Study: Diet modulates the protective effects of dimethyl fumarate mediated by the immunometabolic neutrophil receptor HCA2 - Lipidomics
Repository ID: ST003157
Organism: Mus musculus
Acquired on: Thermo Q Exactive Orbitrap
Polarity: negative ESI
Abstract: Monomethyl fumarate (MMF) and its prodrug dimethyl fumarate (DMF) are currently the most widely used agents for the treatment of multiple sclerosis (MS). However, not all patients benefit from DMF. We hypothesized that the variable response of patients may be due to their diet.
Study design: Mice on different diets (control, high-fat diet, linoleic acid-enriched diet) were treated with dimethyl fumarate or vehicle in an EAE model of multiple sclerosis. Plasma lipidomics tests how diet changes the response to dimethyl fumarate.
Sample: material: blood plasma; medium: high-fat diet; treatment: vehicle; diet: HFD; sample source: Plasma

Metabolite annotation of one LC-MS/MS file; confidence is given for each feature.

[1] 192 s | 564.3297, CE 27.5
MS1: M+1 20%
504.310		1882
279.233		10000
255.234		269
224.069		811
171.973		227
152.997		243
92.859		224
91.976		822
Lipid: LPC 18:2 (C26H50NO7P, [M+HCOO]-).
Peak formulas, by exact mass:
- m/z 224.069 C7H15NO5P-
- m/z 279.233 C18H31O2-
- m/z 504.310 C25H47NO7P-

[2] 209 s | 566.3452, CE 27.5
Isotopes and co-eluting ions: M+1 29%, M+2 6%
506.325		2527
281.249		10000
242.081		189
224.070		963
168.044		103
LPC 18:1, C26H52NO7P, [M+HCOO]-; lysophosphatidylcholine by its class-specific fragments.
Peak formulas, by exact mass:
- m/z 224.070 C7H15NO5P-
- m/z 281.249 C18H33O2-
- m/z 506.325 C25H49NO7P-

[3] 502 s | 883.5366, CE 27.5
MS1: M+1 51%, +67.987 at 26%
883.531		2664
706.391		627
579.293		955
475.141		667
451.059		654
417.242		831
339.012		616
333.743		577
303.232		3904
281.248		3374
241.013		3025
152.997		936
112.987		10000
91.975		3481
PI 18:1_20:4, C47H81O13P, [M-H]-; phosphatidylinositol by its class-specific fragments.
Peak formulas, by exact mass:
- m/z 112.987 C4HO4-
- m/z 152.997 C3H6O5P-
- m/z 241.013 C6H10O8P-
- m/z 281.248 C18H33O2-
- m/z 303.232 C20H31O2-
- m/z 339.012 C10H12O11P-
- m/z 579.293 C27H48O11P-
- m/z 883.531 C47H80O13P- (precursor)

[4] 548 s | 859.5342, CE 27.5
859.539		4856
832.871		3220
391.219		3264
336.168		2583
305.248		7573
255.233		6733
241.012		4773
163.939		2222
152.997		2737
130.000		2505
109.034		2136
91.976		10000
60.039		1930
[M-H]- of PI 16:0_20:3, C45H81O13P (rule-based lipid annotation).
Peak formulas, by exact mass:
- m/z 152.997 C3H6O5P-
- m/z 241.012 C6H10O8P-
- m/z 255.233 C16H31O2-
- m/z 305.248 C20H33O2-
- m/z 859.539 C45H80O13P- (precursor)

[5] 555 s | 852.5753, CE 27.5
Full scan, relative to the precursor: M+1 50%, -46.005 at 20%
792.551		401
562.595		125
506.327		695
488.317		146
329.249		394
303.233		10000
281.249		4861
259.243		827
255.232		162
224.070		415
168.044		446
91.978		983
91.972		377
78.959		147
Fragments are those of a phosphatidylcholine. Mass fits PC 18:1_20:4, C46H82NO8P, as [M+HCOO]-.
Peak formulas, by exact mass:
- m/z 168.044 C4H11NO4P-
- m/z 224.070 C7H15NO5P-
- m/z 259.243 C19H31-
- m/z 281.249 C18H33O2-
- m/z 303.233 C20H31O2-
- m/z 506.327 C25H49NO7P-
- m/z 792.551 C45H79NO8P-

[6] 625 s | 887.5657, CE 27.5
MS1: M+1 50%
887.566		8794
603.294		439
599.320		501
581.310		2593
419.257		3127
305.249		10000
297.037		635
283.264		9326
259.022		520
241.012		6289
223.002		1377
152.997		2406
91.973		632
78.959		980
Head-group and chain ions give phosphatidylinositol: PI 18:0_20:3, C47H85O13P, [M-H]-. Chain lengths come from the fragments; sn-positions and double-bond positions are open.
Peak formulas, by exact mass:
- m/z 78.959 O3P-
- m/z 152.997 C3H6O5P-
- m/z 223.002 C6H8O7P-
- m/z 241.012 C6H10O8P-
- m/z 259.022 C6H12O9P-
- m/z 283.264 C18H35O2-
- m/z 305.249 C20H33O2-
- m/z 419.257 C21H40O6P-
- m/z 581.310 C27H50O11P-
- m/z 599.320 C27H52O12P-
- m/z 603.294 C29H48O11P-
- m/z 887.566 C47H84O13P- (precursor)

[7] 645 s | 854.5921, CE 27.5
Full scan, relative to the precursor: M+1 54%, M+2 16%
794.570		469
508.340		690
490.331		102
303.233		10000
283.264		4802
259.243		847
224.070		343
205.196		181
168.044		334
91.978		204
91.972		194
phosphatidylcholine; PC 18:0_20:4; C46H84NO8P; [M+HCOO]-. Chain lengths come from the fragments; sn-positions and double-bond positions are open.
Peak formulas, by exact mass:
- m/z 259.243 C19H31-
- m/z 283.264 C18H35O2-
- m/z 303.233 C20H31O2-
- m/z 508.340 C25H51NO7P-
- m/z 794.570 C45H81NO8P-

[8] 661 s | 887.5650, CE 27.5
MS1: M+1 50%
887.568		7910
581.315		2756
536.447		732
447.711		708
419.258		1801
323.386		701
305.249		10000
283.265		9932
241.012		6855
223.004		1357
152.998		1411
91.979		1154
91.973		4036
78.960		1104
Head-group and chain ions give phosphatidylinositol: PI 18:0_20:3, C47H85O13P, [M-H]-.
Peak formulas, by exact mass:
- m/z 78.960 O3P-
- m/z 152.998 C3H6O5P-
- m/z 241.012 C6H10O8P-
- m/z 283.265 C18H35O2-
- m/z 305.249 C20H33O2-
- m/z 887.568 C47H84O13P- (precursor)

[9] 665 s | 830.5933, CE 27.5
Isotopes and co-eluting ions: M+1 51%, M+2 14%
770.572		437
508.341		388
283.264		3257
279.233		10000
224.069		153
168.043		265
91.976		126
Head-group and chain ions give phosphatidylcholine: PC 18:0_18:2, C44H84NO8P, [M+HCOO]-.
Peak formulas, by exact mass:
- m/z 279.233 C18H31O2-
- m/z 283.264 C18H35O2-
- m/z 770.572 C43H81NO8P-

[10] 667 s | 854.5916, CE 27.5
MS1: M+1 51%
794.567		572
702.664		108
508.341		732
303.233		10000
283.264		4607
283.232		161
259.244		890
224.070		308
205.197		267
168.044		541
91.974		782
Level 3: PC 18:0_20:4 | C46H84NO8P | [M+HCOO]-.
Peak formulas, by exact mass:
- m/z 168.044 C4H11NO4P-
- m/z 259.244 C19H31-
- m/z 283.264 C18H35O2-
- m/z 303.233 C20H31O2-
- m/z 508.341 C25H51NO7P-
- m/z 794.567 C45H81NO8P-

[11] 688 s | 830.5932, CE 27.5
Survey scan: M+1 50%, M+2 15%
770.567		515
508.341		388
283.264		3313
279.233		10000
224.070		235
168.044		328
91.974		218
Head-group and chain ions give phosphatidylcholine: PC 18:0_18:2, C44H84NO8P, [M+HCOO]-.
Peak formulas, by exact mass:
- m/z 279.233 C18H31O2-
- m/z 283.264 C18H35O2-
- m/z 770.567 C43H81NO8P-

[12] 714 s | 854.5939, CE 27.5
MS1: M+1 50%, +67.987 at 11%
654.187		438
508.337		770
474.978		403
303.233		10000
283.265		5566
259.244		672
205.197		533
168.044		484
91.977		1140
[M+HCOO]- of PC 38:4, C46H84NO8P. Estimated probability 0.98.
Peak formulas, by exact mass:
- m/z 168.044 C4H11NO4P-
- m/z 205.197 C15H25-
- m/z 259.244 C19H31-
- m/z 283.265 C18H35O2-
- m/z 303.233 C20H31O2-

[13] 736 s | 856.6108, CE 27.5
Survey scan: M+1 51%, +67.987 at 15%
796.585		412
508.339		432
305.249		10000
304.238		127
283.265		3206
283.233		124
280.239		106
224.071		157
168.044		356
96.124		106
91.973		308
Head-group and chain ions give phosphatidylcholine: PC 18:0_20:3, C46H86NO8P, [M+HCOO]-.
Peak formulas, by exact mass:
- m/z 283.265 C18H35O2-
- m/z 305.249 C20H33O2-
- m/z 508.339 C25H51NO7P-
- m/z 796.585 C45H83NO8P-

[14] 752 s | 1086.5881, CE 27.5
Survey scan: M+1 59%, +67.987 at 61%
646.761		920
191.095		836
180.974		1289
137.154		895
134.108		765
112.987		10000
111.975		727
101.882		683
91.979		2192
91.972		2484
Unassigned.

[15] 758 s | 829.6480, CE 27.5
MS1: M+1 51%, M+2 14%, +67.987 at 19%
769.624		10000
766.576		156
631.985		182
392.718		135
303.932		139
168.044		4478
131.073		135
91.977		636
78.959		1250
Level 3: SM 40:2;O2 | C45H89N2O6P | [M+HCOO]-.
Peak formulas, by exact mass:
- m/z 78.959 O3P-
- m/z 168.044 C4H11NO4P-
- m/z 769.624 C44H86N2O6P-

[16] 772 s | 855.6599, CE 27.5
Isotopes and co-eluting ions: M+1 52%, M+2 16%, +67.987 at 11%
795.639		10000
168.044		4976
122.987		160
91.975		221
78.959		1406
Fragments are those of a sphingomyelin. Mass fits SM 42:3;O2, C47H91N2O6P, as [M+HCOO]-.
Peak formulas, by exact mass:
- m/z 78.959 O3P-
- m/z 168.044 C4H11NO4P-
- m/z 795.639 C46H88N2O6P-

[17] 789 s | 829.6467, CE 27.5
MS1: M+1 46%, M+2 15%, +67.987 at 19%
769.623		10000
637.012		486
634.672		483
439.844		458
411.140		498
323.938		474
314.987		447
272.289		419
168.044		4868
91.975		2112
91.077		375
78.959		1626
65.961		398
Lipid: SM 40:2;O2 (C45H89N2O6P, [M+HCOO]-).
Peak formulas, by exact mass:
- m/z 78.959 O3P-
- m/z 168.044 C4H11NO4P-
- m/z 769.623 C44H86N2O6P-

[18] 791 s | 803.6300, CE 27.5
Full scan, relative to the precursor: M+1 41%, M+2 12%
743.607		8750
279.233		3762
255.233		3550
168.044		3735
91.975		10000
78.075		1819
SM 38:1;O2, C43H87N2O6P, [M+HCOO]-; sphingomyelin by its class-specific fragments. Only the total of carbons and double bonds is known.
Peak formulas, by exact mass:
- m/z 168.044 C4H11NO4P-
- m/z 255.233 C16H31O2-
- m/z 279.233 C18H31O2-
- m/z 743.607 C42H84N2O6P-

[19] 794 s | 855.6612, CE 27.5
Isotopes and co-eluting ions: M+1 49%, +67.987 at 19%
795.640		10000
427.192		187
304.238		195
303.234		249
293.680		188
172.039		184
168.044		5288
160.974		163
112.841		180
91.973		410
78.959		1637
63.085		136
sphingomyelin; SM 42:3;O2; C47H91N2O6P; [M+HCOO]-.
Peak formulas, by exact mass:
- m/z 78.959 O3P-
- m/z 168.044 C4H11NO4P-
- m/z 795.640 C46H88N2O6P-

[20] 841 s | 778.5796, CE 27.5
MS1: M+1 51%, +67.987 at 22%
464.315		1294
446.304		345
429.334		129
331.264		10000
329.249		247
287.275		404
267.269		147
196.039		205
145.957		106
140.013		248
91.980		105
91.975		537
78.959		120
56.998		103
[M-H]- of PE O-40:5, C45H82NO7P. Estimated probability 0.97.
Peak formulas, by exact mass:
- m/z 287.275 C21H35-
- m/z 331.264 C22H35O2-
- m/z 464.315 C23H47NO6P-

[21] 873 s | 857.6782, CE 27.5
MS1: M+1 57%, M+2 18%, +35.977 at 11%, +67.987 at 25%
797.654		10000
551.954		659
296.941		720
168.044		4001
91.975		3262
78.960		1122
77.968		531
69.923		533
sphingomyelin; SM 42:2;O2; C47H93N2O6P; [M+HCOO]-. Sum composition; the individual chains are not resolved.
Peak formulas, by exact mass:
- m/z 78.960 O3P-
- m/z 168.044 C4H11NO4P-
- m/z 797.654 C46H90N2O6P-

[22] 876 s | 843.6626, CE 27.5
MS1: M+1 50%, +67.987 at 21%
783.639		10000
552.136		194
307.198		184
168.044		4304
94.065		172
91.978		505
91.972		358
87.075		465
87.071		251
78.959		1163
[M+HCOO]- of SM 41:2;O2, C46H91N2O6P (rule-based lipid annotation).
Peak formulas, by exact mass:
- m/z 78.959 O3P-
- m/z 168.044 C4H11NO4P-
- m/z 783.639 C45H88N2O6P-

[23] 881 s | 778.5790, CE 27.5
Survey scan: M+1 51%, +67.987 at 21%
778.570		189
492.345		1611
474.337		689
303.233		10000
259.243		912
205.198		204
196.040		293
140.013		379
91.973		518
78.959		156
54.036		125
Ion C45H81NO7P-, likely [M-H]- of C45H82NO7P; structure open. Likely class: Glycerophospholipids. Estimated probability 0.99.
Peak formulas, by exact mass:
- m/z 259.243 C19H31-
- m/z 303.233 C20H31O2-
- m/z 474.337 C25H49NO5P-
- m/z 492.345 C25H51NO6P-
- m/z 778.570 C45H81NO7P- (precursor)

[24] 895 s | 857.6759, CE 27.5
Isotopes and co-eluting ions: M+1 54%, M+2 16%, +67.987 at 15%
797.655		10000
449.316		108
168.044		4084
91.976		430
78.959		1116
Fragments are those of a sphingomyelin. Mass fits SM 42:2;O2, C47H93N2O6P, as [M+HCOO]-. Only the total of carbons and double bonds is known.
Peak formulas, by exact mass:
- m/z 78.959 O3P-
- m/z 168.044 C4H11NO4P-
- m/z 797.655 C46H90N2O6P-

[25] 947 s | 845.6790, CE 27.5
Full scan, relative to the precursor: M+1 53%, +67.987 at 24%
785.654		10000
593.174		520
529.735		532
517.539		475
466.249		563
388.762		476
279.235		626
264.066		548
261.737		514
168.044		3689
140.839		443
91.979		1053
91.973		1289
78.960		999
Level 3: SM 41:1;O2 | C46H93N2O6P | [M+HCOO]-.
Peak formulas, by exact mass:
- m/z 78.960 O3P-
- m/z 168.044 C4H11NO4P-
- m/z 279.235 C18H31O2-
- m/z 517.539 C36H69O-
- m/z 785.654 C45H90N2O6P-

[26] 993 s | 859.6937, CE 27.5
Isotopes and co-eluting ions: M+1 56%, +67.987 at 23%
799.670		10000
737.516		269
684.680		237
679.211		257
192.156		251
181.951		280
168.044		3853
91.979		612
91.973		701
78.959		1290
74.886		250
[M+HCOO]- of SM 42:1;O2, C47H95N2O6P (rule-based lipid annotation).
Peak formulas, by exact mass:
- m/z 78.959 O3P-
- m/z 168.044 C4H11NO4P-
- m/z 799.670 C46H92N2O6P-

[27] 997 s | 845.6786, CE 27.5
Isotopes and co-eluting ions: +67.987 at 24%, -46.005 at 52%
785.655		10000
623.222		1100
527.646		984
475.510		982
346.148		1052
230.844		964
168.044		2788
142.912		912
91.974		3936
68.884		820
[M+HCOO]- of SM 41:1;O2, C46H93N2O6P (rule-based lipid annotation).
Peak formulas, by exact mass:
- m/z 168.044 C4H11NO4P-
- m/z 785.655 C45H90N2O6P-

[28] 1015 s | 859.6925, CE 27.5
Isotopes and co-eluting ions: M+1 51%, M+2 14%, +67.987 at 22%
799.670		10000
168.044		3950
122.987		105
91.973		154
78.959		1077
sphingomyelin; SM 42:1;O2; C47H95N2O6P; [M+HCOO]-.
Peak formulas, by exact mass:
- m/z 78.959 O3P-
- m/z 168.044 C4H11NO4P-
- m/z 799.670 C46H92N2O6P-
